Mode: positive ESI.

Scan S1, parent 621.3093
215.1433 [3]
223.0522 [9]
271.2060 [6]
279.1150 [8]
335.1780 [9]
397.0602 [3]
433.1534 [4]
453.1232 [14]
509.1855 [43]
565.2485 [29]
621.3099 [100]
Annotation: Likely formula C33H50O7P2 ([M+H]+, ion C33H51O7P2+). Likely class: Benzene and substituted derivatives. Estimated probability 0.95. Eluted at 281 s.
Candidates for C33H50O7P2 [M+H]+, with the chance of each: CC(C)(C)c1ccc(OP2OCC3(CO2)COP(=O)(Oc2ccc(C(C)(C)C)cc2C(C)(C)C)OC3)c(C(C)(C)C)c1 (0.30); CC(C)(C)c1ccc(OP2(=O)OCC3(CO2)COP(=O)(c2ccc(C(C)(C)C)cc2C(C)(C)C)OC3)c(C(C)(C)C)c1 (in silico) (0.04); something else (0.66)
Peak formulas, by exact mass: 621.3099 C33H51O7P2+ precursor; 565.2485 C29H43O7P2+ (loss of C4H8); 509.1855 C25H35O7P2+ (loss of C8H16); 453.1232 C21H27O7P2+ (loss of C12H24); 433.1534 C19H31O7P2+ (loss of C14H20); 397.0602 C17H19O7P2+; 335.1780 C19H28O3P+; 279.1150 C15H20O3P+; 271.2060 C19H27O+; 223.0522 C11H12O3P+; 215.1433 C15H19O+

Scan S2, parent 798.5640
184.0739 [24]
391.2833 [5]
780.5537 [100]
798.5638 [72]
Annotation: Likely formula C44H80NO9P ([M+H]+, ion C44H81NO9P+). Likely class: Glycerophospholipids. Estimated probability 0.91. Eluted at 298 s.
Peak formulas, by exact mass: 798.5638 C44H81NO9P+ precursor; 780.5537 C44H79NO8P+ (loss of H2O); 391.2833 C24H39O4+; 184.0739 C5H15NO4P+

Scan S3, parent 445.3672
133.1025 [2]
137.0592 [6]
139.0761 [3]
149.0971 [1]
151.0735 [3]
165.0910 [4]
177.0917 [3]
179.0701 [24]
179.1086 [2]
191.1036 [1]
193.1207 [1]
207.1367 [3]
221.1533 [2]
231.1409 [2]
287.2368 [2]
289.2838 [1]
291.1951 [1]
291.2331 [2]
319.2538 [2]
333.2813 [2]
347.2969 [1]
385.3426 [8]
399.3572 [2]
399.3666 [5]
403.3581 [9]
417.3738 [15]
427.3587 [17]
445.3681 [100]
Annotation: Composition C29H49O3+; not identified further. Likely class: Prenol lipids. Estimated probability 0.97. Eluted at 299 s.
Candidates for C29H48O3 [M+H]+, with the chance of each: CC(=O)Oc1cc(C)c2c(c1)CCC(C)(CCCC(C)CCCC(C)CCCC(C)C)O2 (0.21); b-hydroxy-4b-methyl-5a-cholest-7-ene-4a-carboxylate, CC(C)CCCC(C)C1CCC2C3=CCC4C(C)(CCC(O)C4(C)C(=O)O)C3CCC21C (0.04); Cc1c(C)c2c(c(C)c1O)C(=O)CC(C)(CCCC(C)CCCC(C)CCCC(C)C)O2 (0.03); Cc1c(O)c(C)c2c(c1C=O)OC(C)(CCCC(C)CCCC(C)CCCC(C)C)CC2 (0.03); Cc1cc2c(c(C)c1OC=O)CCC(C)(CCCC(C)CCCC(C)CCCC(C)C)O2 (0.03); something else (0.66)
Peak formulas, by exact mass: 445.3681 C29H49O3+ precursor; 427.3587 C29H47O2+ (loss of H2O); 417.3738 C28H49O2+ (loss of CO); 403.3581 C27H47O2+ (loss of C2H2O); 347.2969 C23H39O2+ (loss of C6H10O); 333.2813 C22H37O2+ (loss of C7H12O); 291.2331 C19H31O2+ (loss of C10H18O); 291.1951 C18H27O3+ (loss of C11H22); 287.2368 C20H31O+ (loss of C9H18O2); 221.1533 C14H21O2+; 179.0701 C10H11O3+; 177.0917 C11H13O2+; 165.0910 C10H13O2+; 149.0971 C10H13O+; 139.0761 C8H11O2+; 137.0592 C8H9O2+; 133.1025 C10H13+

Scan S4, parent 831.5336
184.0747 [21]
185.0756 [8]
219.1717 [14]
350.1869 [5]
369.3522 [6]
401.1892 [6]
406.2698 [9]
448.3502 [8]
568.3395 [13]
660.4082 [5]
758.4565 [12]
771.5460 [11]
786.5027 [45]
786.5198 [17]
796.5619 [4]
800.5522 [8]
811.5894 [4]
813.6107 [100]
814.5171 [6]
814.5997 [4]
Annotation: Unknown. Eluted at 326 s.

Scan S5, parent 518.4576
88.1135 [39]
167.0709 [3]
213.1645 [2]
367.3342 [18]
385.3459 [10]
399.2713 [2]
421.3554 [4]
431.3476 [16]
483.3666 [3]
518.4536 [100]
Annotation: No annotation. Eluted at 327 s.

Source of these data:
Species: Rattus norvegicus
Material: plasma
Treatment: ad libitum feeding
Feeding state: Fast
Method: reversed phase LC-QTOF
Time: 52 weeks of diet
Genotype: high capacity runner
Study: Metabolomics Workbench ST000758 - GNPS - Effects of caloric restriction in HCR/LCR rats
